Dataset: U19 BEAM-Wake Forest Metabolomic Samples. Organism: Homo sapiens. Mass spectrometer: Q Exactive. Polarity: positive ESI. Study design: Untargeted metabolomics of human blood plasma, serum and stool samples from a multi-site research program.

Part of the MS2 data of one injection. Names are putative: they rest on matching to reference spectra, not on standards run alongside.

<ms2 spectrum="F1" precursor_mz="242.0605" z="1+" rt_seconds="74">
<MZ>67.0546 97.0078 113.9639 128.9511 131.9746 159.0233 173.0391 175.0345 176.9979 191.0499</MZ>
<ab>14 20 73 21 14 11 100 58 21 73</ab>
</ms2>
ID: Unknown.

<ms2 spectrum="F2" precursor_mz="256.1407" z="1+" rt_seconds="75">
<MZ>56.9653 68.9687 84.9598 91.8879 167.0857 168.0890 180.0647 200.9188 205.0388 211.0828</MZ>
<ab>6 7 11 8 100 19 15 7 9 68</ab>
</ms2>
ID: Unassigned.

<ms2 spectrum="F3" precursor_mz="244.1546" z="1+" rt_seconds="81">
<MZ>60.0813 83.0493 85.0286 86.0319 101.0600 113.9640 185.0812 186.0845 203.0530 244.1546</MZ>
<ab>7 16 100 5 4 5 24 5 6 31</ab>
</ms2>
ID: C12H22NO4, seen as [M]+: CAR 5:1. Class: acylcarnitine.
Assigned peaks: 244.1546 precursor | 185.0812 C9H13O4+ | 101.0600 C5H9O2+ | 85.0286 C4H5O2+ | 83.0493 C5H7O+ | 60.0813 C3H10N+
